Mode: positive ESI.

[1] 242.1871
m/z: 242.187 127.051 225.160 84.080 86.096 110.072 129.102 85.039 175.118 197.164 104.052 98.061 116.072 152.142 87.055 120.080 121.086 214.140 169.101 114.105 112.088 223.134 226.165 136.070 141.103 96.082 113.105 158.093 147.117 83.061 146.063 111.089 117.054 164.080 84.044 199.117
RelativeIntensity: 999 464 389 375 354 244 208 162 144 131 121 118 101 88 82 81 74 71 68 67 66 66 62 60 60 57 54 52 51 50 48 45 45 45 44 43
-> Composition C12H24N3O2+; not identified further. Retention time: 42 s.
Peak formulas, by exact mass: m/z 242.187 precursor; m/z 225.160 C12H21N2O2+ (loss of NH3); m/z 158.093 C6H12N3O2+ (loss of C6H12); m/z 147.117 C11H15+ (loss of CH9N3O2); m/z 141.103 C7H13N2O+ (loss of C5H11NO); m/z 129.102 C6H13N2O+ (loss of C6H11NO); m/z 127.051 C5H7N2O2+ (loss of C7H17N); m/z 120.080 C8H10N+ (loss of C4H14N2O2); m/z 116.072 C5H10NO2+ (loss of C7H14N2); m/z 112.088 C5H10N3+ (loss of C7H14O2); m/z 110.072 C5H8N3+ (loss of C7H16O2); m/z 98.061 C5H8NO+ (loss of C7H16N2O); m/z 96.082 C6H10N+ (loss of C6H14N2O2); m/z 87.055 C3H7N2O+ (loss of C9H17NO); m/z 86.096 C5H12N+ (loss of C7H12N2O2); m/z 85.039 C3H5N2O+ (loss of C9H19NO); m/z 84.080 C5H10N+ (loss of C7H14N2O2); m/z 84.044 C4H6NO+ (loss of C8H18N2O); m/z 83.061 C4H7N2+ (loss of C8H17NO2)

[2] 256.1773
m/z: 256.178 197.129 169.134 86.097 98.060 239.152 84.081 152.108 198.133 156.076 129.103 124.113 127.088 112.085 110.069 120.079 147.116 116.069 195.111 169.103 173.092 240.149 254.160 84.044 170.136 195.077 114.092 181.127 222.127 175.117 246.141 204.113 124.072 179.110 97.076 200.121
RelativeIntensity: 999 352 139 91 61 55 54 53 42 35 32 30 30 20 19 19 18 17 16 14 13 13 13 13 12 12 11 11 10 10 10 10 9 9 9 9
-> Likely formula C11H21N5O2 ([M+H]+, ion C11H22N5O2+). Retention time: 42 s.
Peak formulas, by exact mass: m/z 256.178 precursor; m/z 197.129 C10H17N2O2+ (loss of CH5N3); m/z 169.134 C9H17N2O+ (loss of C2H5N3O); m/z 156.076 C6H10N3O2+ (loss of C5H12N2); m/z 152.108 C9H14NO+ (loss of C2H8N4O); m/z 129.103 C6H13N2O+ (loss of C5H9N3O); m/z 127.088 C6H11N2O+ (loss of C5H11N3O); m/z 124.113 C8H14N+ (loss of C3H8N4O2); m/z 98.060 C5H8NO+ (loss of C6H14N4O); m/z 86.097 C5H12N+ (loss of C6H10N4O2); m/z 84.081 C5H10N+ (loss of C6H12N4O2)
Chance of each structure for C11H21N5O2 [M+H]+: CC(C)C1NC(=O)C(CCCNC(=N)N)NC1=O (in silico): 0.11; none of these: 0.89

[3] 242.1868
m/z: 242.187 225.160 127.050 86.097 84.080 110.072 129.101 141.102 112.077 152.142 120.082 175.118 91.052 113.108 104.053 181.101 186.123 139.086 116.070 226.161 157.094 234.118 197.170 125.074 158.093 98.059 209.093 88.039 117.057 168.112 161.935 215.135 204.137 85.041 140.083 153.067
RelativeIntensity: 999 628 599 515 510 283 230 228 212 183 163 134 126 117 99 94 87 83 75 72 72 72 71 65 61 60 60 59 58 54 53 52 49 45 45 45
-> Composition C12H24N3O2+; not identified further. Retention time: 42 s.
Peak formulas, by exact mass: m/z 242.187 precursor; m/z 225.160 C12H21N2O2+ (loss of NH3); m/z 186.123 C8H16N3O2+ (loss of C4H8); m/z 158.093 C6H12N3O2+ (loss of C6H12); m/z 141.102 C7H13N2O+ (loss of C5H11NO); m/z 140.083 C6H10N3O+ (loss of C6H14O); m/z 139.086 C7H11N2O+ (loss of C5H13NO); m/z 127.050 C5H7N2O2+ (loss of C7H17N); m/z 120.082 C8H10N+ (loss of C4H14N2O2); m/z 116.070 C5H10NO2+ (loss of C7H14N2); m/z 113.108 C6H13N2+ (loss of C6H11NO2); m/z 112.077 C6H10NO+ (loss of C6H14N2O); m/z 110.072 C5H8N3+ (loss of C7H16O2); m/z 98.059 C5H8NO+ (loss of C7H16N2O); m/z 88.039 C3H6NO2+ (loss of C9H18N2); m/z 86.097 C5H12N+ (loss of C7H12N2O2); m/z 84.080 C5H10N+ (loss of C7H14N2O2)

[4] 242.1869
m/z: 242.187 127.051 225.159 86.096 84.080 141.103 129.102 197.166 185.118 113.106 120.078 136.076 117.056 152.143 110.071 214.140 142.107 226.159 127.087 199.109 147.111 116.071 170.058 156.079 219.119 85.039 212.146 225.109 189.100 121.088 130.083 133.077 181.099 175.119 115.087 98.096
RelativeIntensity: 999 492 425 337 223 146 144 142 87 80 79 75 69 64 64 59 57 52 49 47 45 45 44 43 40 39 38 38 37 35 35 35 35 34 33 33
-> Composition C12H24N3O2+; not identified further. Retention time: 43 s.
Peak formulas, by exact mass: m/z 242.187 precursor; m/z 225.159 C12H21N2O2+ (loss of NH3); m/z 197.166 C11H21N2O+ (loss of CH3NO); m/z 152.143 C10H18N+ (loss of C2H6N2O2); m/z 141.103 C7H13N2O+ (loss of C5H11NO); m/z 133.077 C8H9N2+ (loss of C4H15NO2); m/z 129.102 C6H13N2O+ (loss of C6H11NO); m/z 127.087 C6H11N2O+ (loss of C6H13NO); m/z 127.051 C5H7N2O2+ (loss of C7H17N); m/z 116.071 C5H10NO2+ (loss of C7H14N2); m/z 115.087 C5H11N2O+ (loss of C7H13NO); m/z 110.071 C5H8N3+ (loss of C7H16O2); m/z 98.096 C6H12N+ (loss of C6H12N2O2); m/z 86.096 C5H12N+ (loss of C7H12N2O2); m/z 85.039 C3H5N2O+ (loss of C9H19NO)

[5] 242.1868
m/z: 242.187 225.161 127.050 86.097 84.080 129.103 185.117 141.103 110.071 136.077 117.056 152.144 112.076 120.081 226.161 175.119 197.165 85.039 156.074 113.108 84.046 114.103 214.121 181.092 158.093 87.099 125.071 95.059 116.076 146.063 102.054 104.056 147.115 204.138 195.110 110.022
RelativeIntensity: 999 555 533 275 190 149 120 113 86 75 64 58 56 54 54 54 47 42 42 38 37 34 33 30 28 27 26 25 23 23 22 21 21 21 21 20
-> Composition C12H24N3O2+; not identified further. Retention time: 44 s.
Peak formulas, by exact mass: m/z 242.187 precursor; m/z 225.161 C12H21N2O2+ (loss of NH3); m/z 197.165 C11H21N2O+ (loss of CH3NO); m/z 158.093 C6H12N3O2+ (loss of C6H12); m/z 152.144 C10H18N+ (loss of C2H6N2O2); m/z 141.103 C7H13N2O+ (loss of C5H11NO); m/z 129.103 C6H13N2O+ (loss of C6H11NO); m/z 127.050 C5H7N2O2+ (loss of C7H17N); m/z 125.071 C6H9N2O+ (loss of C6H15NO); m/z 120.081 C8H10N+ (loss of C4H14N2O2); m/z 114.103 C5H12N3+ (loss of C7H12O2); m/z 113.108 C6H13N2+ (loss of C6H11NO2); m/z 112.076 C6H10NO+ (loss of C6H14N2O); m/z 110.071 C5H8N3+ (loss of C7H16O2); m/z 86.097 C5H12N+ (loss of C7H12N2O2); m/z 85.039 C3H5N2O+ (loss of C9H19NO); m/z 84.080 C5H10N+ (loss of C7H14N2O2)

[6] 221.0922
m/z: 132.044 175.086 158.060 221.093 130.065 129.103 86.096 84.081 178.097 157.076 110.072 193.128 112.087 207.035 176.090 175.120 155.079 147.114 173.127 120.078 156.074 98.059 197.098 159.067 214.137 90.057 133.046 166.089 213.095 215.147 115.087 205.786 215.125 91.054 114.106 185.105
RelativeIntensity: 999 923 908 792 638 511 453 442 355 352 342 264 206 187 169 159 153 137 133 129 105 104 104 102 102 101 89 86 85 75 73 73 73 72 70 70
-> Likely formula C11H12N2O3 ([M+H]+, ion C11H13N2O3+). Retention time: 48 s.
Peak formulas, by exact mass: m/z 221.093 precursor; m/z 175.086 C10H11N2O+ (loss of CH2O2); m/z 158.060 C10H8NO+ (loss of CH5NO2); m/z 157.076 C10H9N2+ (loss of CH2O2 + H2O); m/z 132.044 C8H6NO+ (loss of C3H7NO2); m/z 130.065 C9H8N+ (loss of C2H5NO3); m/z 98.059 C5H8NO+ (loss of C6H5NO2); m/z 91.054 C7H7+ (loss of C4H6N2O3); m/z 84.081 C5H10N+ (loss of C6H3NO3)
Chance of each structure for C11H12N2O3 [M+H]+: 2-hydroxy-tryptophan, NC(Cc1c(O)[nH]c2ccccc12)C(=O)O: 0.14; Oxindolylalanine, NC(CC1C(=O)Nc2ccccc21)C(=O)O: 0.05; none of these: 0.81

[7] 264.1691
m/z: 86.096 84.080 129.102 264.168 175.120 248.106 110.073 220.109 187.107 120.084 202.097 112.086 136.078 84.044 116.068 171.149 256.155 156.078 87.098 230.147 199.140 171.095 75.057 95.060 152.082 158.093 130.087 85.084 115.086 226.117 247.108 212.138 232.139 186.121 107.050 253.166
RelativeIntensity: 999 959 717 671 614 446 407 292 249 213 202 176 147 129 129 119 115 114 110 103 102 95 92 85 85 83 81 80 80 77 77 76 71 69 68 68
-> Composition C12H23N3NaO2+; not identified further. Another ion of the same compound would help confirm this. Retention time: 54 s.
Peak formulas, by exact mass: m/z 264.168 precursor; m/z 212.138 C8H19N3NaO2+ (loss of C4H4); m/z 186.121 C6H17N3NaO2+ (loss of C6H6); m/z 175.120 C9H16N2Na+ (loss of C3H7NO2); m/z 171.149 C9H19N2O+ (loss of C3H4NNaO); m/z 152.082 C7H10N3O+ (loss of C5H13NaO); m/z 130.087 C6H12NO2+ (loss of C6H11N2Na); m/z 129.102 C6H13N2O+ (loss of C6H10NNaO); m/z 115.086 C5H11N2O+ (loss of C7H12NNaO); m/z 112.086 C3H11N3Na+ (loss of C9H12O2); m/z 107.050 C7H7O+ (loss of C5H16N3NaO); m/z 95.060 C5H7N2+ (loss of C7H16NNaO2); m/z 86.096 C5H12N+ (loss of C7H11N2NaO2); m/z 84.080 C5H10N+ (loss of C7H13N2NaO2); m/z 84.044 C4H6NO+ (loss of C8H17N2NaO)

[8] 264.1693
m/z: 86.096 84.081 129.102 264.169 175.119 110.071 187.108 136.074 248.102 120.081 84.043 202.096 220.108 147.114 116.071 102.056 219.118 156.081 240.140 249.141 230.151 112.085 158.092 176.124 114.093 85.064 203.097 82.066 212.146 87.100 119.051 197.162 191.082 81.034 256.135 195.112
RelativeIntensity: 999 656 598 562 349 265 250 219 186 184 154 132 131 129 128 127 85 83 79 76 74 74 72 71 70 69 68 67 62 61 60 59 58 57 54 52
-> Composition C12H23N3NaO2+; not identified further. Another ion of the same compound would help confirm this. Retention time: 55 s.
Peak formulas, by exact mass: m/z 264.169 precursor; m/z 197.162 C9H22N2NaO+ (loss of C3HNO); m/z 158.092 C6H12N3O2+ (loss of C6H11Na); m/z 136.074 C6H11NNaO+ (loss of C6H12N2O); m/z 129.102 C6H13N2O+ (loss of C6H10NNaO); m/z 120.081 C8H10N+ (loss of C4H13N2NaO2); m/z 116.071 C5H10NO2+ (loss of C7H13N2Na); m/z 112.085 C3H11N3Na+ (loss of C9H12O2); m/z 102.056 C4H8NO2+ (loss of C8H15N2Na); m/z 86.096 C5H12N+ (loss of C7H11N2NaO2); m/z 85.064 C5H9O+ (loss of C7H14N3NaO); m/z 84.081 C5H10N+ (loss of C7H13N2NaO2); m/z 84.043 C2H7NNaO+ (loss of C10H16N2O); m/z 82.066 C5H8N+ (loss of C7H15N2NaO2); m/z 81.034 C5H5O+ (loss of C7H18N3NaO)

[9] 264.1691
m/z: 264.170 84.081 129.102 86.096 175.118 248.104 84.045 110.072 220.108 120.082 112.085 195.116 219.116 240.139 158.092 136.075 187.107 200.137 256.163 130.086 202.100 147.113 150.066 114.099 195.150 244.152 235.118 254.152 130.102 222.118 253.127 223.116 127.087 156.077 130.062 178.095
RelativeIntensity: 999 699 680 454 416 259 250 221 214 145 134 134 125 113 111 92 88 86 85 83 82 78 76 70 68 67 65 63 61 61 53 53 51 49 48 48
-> Composition C12H23N3NaO2+; not identified further. Another ion of the same compound would help confirm this. Retention time: 56 s.
Peak formulas, by exact mass: m/z 264.170 precursor; m/z 200.137 C7H19N3NaO2+ (loss of C5H4); m/z 195.150 C11H19N2O+ (loss of CH4NNaO); m/z 178.095 C7H13N3NaO+ (loss of C5H10O); m/z 158.092 C6H12N3O2+ (loss of C6H11Na); m/z 156.077 C6H10N3O2+ (loss of C6H13Na); m/z 147.113 C6H15N2O2+ (loss of C6H8NNa); m/z 136.075 C8H10NO+ (loss of C4H13N2NaO); m/z 130.086 C6H12NO2+ (loss of C6H11N2Na); m/z 129.102 C6H13N2O+ (loss of C6H10NNaO); m/z 127.087 C6H11N2O+ (loss of C6H12NNaO); m/z 112.085 C3H11N3Na+ (loss of C9H12O2); m/z 110.072 C5H8N3+ (loss of C7H15NaO2); m/z 86.096 C5H12N+ (loss of C7H11N2NaO2); m/z 84.081 C5H10N+ (loss of C7H13N2NaO2); m/z 84.045 C4H6NO+ (loss of C8H17N2NaO)

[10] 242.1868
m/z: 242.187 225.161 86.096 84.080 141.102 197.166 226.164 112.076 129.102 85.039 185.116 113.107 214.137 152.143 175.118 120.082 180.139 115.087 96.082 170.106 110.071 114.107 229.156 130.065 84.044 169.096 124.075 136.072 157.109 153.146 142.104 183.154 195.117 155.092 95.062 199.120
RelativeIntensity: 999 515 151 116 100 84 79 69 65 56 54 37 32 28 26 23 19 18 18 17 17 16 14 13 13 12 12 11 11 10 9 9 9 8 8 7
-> Likely formula C12H23N3O2 ([M+H]+, ion C12H24N3O2+). Retention time: 60 s.
Peak formulas, by exact mass: m/z 242.187 precursor; m/z 225.161 C12H21N2O2+ (loss of NH3); m/z 197.166 C11H21N2O+ (loss of CH3NO); m/z 141.102 C7H13N2O+ (loss of C5H11NO); m/z 129.102 C6H13N2O+ (loss of C6H11NO); m/z 120.082 C8H10N+ (loss of C4H14N2O2); m/z 113.107 C6H13N2+ (loss of C6H11NO2); m/z 112.076 C6H10NO+ (loss of C6H14N2O); m/z 86.096 C5H12N+ (loss of C7H12N2O2); m/z 85.039 C3H5N2O+ (loss of C9H19NO); m/z 84.080 C5H10N+ (loss of C7H14N2O2)
Chance of each structure for C12H23N3O2 [M+H]+: 3-(4-aminobutyl)-6-(2-methylpropyl)piperazine-2,5-dione, CC(C)CC1NC(=O)C(CCCCN)NC1=O: 0.11; 3-(4-aminobutyl)-6-[(2S)-butan-2-yl]piperazine-2,5-dione, CCC(C)C1NC(=O)C(CCCCN)NC1=O (in silico): 0.03; none of these: 0.86

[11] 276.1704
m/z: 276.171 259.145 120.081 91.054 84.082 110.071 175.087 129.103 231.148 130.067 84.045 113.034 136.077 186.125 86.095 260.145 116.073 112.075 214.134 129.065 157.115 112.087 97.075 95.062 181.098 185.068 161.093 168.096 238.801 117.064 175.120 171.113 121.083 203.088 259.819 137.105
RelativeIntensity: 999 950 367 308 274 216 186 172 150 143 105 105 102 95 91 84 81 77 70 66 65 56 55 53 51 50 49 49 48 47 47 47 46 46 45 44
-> Composition C15H22N3O2+; not identified further. Retention time: 60 s.
Peak formulas, by exact mass: m/z 276.171 precursor; m/z 259.145 C15H19N2O2+ (loss of NH3); m/z 231.148 C14H19N2O+ (loss of CH3NO); m/z 214.134 C13H16N3+ (loss of C2H6O2); m/z 186.125 C8H16N3O2+ (loss of C7H6); m/z 181.098 C9H13N2O2+ (loss of C6H9N); m/z 175.087 C10H11N2O+ (loss of C5H11NO); m/z 171.113 C8H15N2O2+ (loss of C7H7N); m/z 129.103 C6H13N2O+ (loss of C9H9NO); m/z 120.081 C8H10N+ (loss of C7H12N2O2); m/z 113.034 C4H5N2O2+ (loss of C11H17N); m/z 112.087 C5H10N3+ (loss of C10H12O2); m/z 110.071 C5H8N3+ (loss of C10H14O2); m/z 91.054 C7H7+ (loss of C8H15N3O2); m/z 84.045 C4H6NO+ (loss of C11H16N2O)
Chance of each structure for C15H21N3O2 [M+H]+: 3-(4-aminobutyl)-6-benzylpiperazine-2,5-dione, NCCCCC1NC(=O)C(Cc2ccccc2)NC1=O: 0.41; none of these: 0.59

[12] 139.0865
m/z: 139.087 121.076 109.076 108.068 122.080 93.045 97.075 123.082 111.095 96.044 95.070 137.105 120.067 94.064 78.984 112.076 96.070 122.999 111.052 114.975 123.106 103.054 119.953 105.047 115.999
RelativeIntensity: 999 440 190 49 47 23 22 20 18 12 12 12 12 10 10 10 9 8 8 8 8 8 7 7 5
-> Likely formula C7H10N2O ([M+H]+, ion C7H11N2O+). Retention time: 61 s.
Peak formulas, by exact mass: m/z 139.087 precursor; m/z 121.076 C7H9N2+ (loss of H2O); m/z 109.076 C6H9N2+ (loss of CH2O); m/z 108.068 C6H8N2+•; m/z 97.075 C5H9N2+ (loss of C2H2O); m/z 93.045 C5H5N2+ (loss of C2H6O)
Chance of each structure for C7H10N2O [M+H]+: 2-(3-methylpyrazin-2-yl)ethanol, Cc1nccnc1CCO: 0.30; 2-(6-methylpyrazin-2-yl)ethanol, Cc1cncc(CCO)n1: 0.21; 2-(5-methylpyrazin-2-yl)ethanol, Cc1cnc(CCO)cn1: 0.05; 3-(2-methyl-1H-imidazol-5-yl)prop-2-en-1-ol, Cc1ncc(C=CCO)[nH]1: 0.03; none of these: 0.41

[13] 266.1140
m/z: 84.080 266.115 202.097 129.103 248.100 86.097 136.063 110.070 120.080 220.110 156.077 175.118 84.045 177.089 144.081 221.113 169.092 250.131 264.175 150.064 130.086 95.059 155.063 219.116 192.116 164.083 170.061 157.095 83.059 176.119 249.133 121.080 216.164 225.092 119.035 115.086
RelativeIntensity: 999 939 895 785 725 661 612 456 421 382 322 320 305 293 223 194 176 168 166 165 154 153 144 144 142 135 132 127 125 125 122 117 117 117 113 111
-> Best ion formula, uncertain: C12H16N3O4+. Retention time: 61 s.
Peak formulas, by exact mass: m/z 266.115 precursor; m/z 202.097 C11H12N3O+ (loss of CH2O2 + H2O); m/z 177.089 C9H11N3O+•; m/z 170.061 C11H8NO+ (loss of CH8N2O3); m/z 164.083 C8H10N3O+ (loss of C4H6O3); m/z 156.077 C6H10N3O2+ (loss of C6H6O2); m/z 144.081 C10H10N+ (loss of C2H6N2O4); m/z 136.063 C7H8N2O+•; m/z 130.086 C6H12NO2+ (loss of C6H4N2O2); m/z 129.103 C6H13N2O+ (loss of C6H3NO3); m/z 120.080 C8H10N+ (loss of C4H6N2O4); m/z 119.035 C4H7O4+ (loss of C8H9N3); m/z 115.086 C5H11N2O+ (loss of C7H5NO3); m/z 86.097 C5H12N+ (loss of C7H4N2O4); m/z 84.080 C5H10N+ (loss of C7H6N2O4); m/z 84.045 C4H6NO+ (loss of C8H10N2O3)
Chance of each structure for C12H15N3O4 [M+H]+: O=C(O)C(Cc1cnc[nH]1)NCc1ccc(CO)o1: 0.18; none of these: 0.82

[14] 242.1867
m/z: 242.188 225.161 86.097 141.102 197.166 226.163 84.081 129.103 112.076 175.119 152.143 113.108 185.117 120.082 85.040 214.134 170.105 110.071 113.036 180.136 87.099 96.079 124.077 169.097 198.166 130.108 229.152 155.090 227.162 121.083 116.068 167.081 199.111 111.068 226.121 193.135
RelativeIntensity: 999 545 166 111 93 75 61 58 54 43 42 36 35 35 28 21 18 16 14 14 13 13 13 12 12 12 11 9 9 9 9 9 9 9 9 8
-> Composition C12H24N3O2+; not identified further. Retention time: 62 s.
Peak formulas, by exact mass: m/z 242.188 precursor; m/z 225.161 C12H21N2O2+ (loss of NH3); m/z 197.166 C11H21N2O+ (loss of CH3NO); m/z 152.143 C10H18N+ (loss of C2H6N2O2); m/z 141.102 C7H13N2O+ (loss of C5H11NO); m/z 129.103 C6H13N2O+ (loss of C6H11NO); m/z 120.082 C8H10N+ (loss of C4H14N2O2); m/z 113.108 C6H13N2+ (loss of C6H11NO2); m/z 112.076 C6H10NO+ (loss of C6H14N2O); m/z 86.097 C5H12N+ (loss of C7H12N2O2); m/z 85.040 C3H5N2O+ (loss of C9H19NO); m/z 84.081 C5H10N+ (loss of C7H14N2O2)

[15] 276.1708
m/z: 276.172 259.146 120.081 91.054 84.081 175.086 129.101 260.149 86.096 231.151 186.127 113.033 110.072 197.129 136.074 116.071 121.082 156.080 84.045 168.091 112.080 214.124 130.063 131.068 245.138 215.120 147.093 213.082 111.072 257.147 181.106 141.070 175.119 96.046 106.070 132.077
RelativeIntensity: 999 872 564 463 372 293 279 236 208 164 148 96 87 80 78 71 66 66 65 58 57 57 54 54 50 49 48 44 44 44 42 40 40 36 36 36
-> Composition C15H22N3O2+; not identified further. Retention time: 62 s.
Peak formulas, by exact mass: m/z 276.172 precursor; m/z 259.146 C15H19N2O2+ (loss of NH3); m/z 231.151 C14H19N2O+ (loss of CH3NO); m/z 214.124 C14H16NO+ (loss of CH6N2O); m/z 197.129 C10H17N2O2+ (loss of C5H5N); m/z 186.127 C13H16N+ (loss of C2H6N2O2); m/z 175.086 C10H11N2O+ (loss of C5H11NO); m/z 141.070 C11H9+ (loss of C4H13N3O2); m/z 132.077 C4H10N3O2+ (loss of C11H12); m/z 120.081 C8H10N+ (loss of C7H12N2O2); m/z 116.071 C5H10NO2+ (loss of C10H12N2); m/z 110.072 C5H8N3+ (loss of C10H14O2); m/z 91.054 C7H7+ (loss of C8H15N3O2); m/z 86.096 C5H12N+ (loss of C10H10N2O2); m/z 84.081 C5H10N+ (loss of C10H12N2O2); m/z 84.045 C4H6NO+ (loss of C11H16N2O)
Chance of each structure for C15H21N3O2 [M+H]+: 3-(4-aminobutyl)-6-benzylpiperazine-2,5-dione, NCCCCC1NC(=O)C(Cc2ccccc2)NC1=O: 0.41; none of these: 0.59

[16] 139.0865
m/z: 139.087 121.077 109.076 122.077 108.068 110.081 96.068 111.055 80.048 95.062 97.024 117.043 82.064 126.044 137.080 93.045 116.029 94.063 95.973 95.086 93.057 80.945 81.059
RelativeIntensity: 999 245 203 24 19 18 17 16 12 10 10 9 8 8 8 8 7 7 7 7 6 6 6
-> Likely formula C7H10N2O ([M+H]+, ion C7H11N2O+). Retention time: 62 s.
Peak formulas, by exact mass: m/z 139.087 precursor; m/z 121.077 C7H9N2+ (loss of H2O); m/z 111.055 C5H7N2O+ (loss of C2H4); m/z 109.076 C6H9N2+ (loss of CH2O)
Chance of each structure for C7H10N2O [M+H]+: 2-(3-methylpyrazin-2-yl)ethanol, Cc1nccnc1CCO: 0.30; 2-(6-methylpyrazin-2-yl)ethanol, Cc1cncc(CCO)n1: 0.21; 2-(5-methylpyrazin-2-yl)ethanol, Cc1cnc(CCO)cn1: 0.05; 3-(2-methyl-1H-imidazol-5-yl)prop-2-en-1-ol, Cc1ncc(C=CCO)[nH]1: 0.03; none of these: 0.41

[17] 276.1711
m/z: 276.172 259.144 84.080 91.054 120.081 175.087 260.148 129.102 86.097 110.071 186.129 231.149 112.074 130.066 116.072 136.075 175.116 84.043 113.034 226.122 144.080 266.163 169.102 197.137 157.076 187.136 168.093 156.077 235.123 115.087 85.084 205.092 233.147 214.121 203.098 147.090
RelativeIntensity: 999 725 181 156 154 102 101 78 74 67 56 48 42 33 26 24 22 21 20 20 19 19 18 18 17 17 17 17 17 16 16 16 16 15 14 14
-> Composition C15H22N3O2+; not identified further. Class: Carboxylic acids and derivatives. Retention time: 64 s.
Peak formulas, by exact mass: m/z 276.172 precursor; m/z 259.144 C15H19N2O2+ (loss of NH3); m/z 231.149 C14H19N2O+ (loss of CH3NO); m/z 186.129 C13H16N+ (loss of C2H6N2O2); m/z 175.087 C10H11N2O+ (loss of C5H11NO); m/z 130.066 C9H8N+ (loss of C6H14N2O2); m/z 129.102 C6H13N2O+ (loss of C9H9NO); m/z 120.081 C8H10N+ (loss of C7H12N2O2); m/z 110.071 C5H8N3+ (loss of C10H14O2); m/z 91.054 C7H7+ (loss of C8H15N3O2); m/z 86.097 C5H12N+ (loss of C10H10N2O2); m/z 84.080 C5H10N+ (loss of C10H12N2O2)
Chance of each structure for C15H21N3O2 [M+H]+: 3-(4-aminobutyl)-6-benzylpiperazine-2,5-dione, NCCCCC1NC(=O)C(Cc2ccccc2)NC1=O: 0.41; none of these: 0.59

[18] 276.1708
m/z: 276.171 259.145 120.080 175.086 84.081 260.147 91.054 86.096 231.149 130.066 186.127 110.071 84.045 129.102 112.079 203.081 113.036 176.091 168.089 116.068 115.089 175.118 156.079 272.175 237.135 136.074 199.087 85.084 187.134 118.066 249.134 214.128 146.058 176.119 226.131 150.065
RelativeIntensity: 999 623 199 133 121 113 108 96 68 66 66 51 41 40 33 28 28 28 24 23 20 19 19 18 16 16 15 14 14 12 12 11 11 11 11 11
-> Composition C15H22N3O2+; not identified further. Retention time: 65 s.
Peak formulas, by exact mass: m/z 276.171 precursor; m/z 259.145 C15H19N2O2+ (loss of NH3); m/z 231.149 C14H19N2O+ (loss of CH3NO); m/z 203.081 C11H11N2O2+ (loss of C4H11N); m/z 186.127 C13H16N+ (loss of C2H6N2O2); m/z 175.086 C10H11N2O+ (loss of C5H11NO); m/z 130.066 C9H8N+ (loss of C6H14N2O2); m/z 129.102 C6H13N2O+ (loss of C9H9NO); m/z 110.071 C5H8N3+ (loss of C10H14O2); m/z 91.054 C7H7+ (loss of C8H15N3O2); m/z 86.096 C5H12N+ (loss of C10H10N2O2); m/z 84.081 C5H10N+ (loss of C10H12N2O2); m/z 84.045 C4H6NO+ (loss of C11H16N2O)
Chance of each structure for C15H21N3O2 [M+H]+: 3-(4-aminobutyl)-6-benzylpiperazine-2,5-dione, NCCCCC1NC(=O)C(Cc2ccccc2)NC1=O: 0.41; none of these: 0.59

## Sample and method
Species: Eggerthella lenta
Mass spectrometer: maXis
Preparation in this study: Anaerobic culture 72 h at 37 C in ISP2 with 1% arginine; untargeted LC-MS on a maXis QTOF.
Setting: anaerobic, 37 C
Time: 72 h
Strain: 11C
Medium: ISP2 with 1% arginine
Method: maXis
Title: UCSF E lenta cultures of 30 isolates
Tags: culture
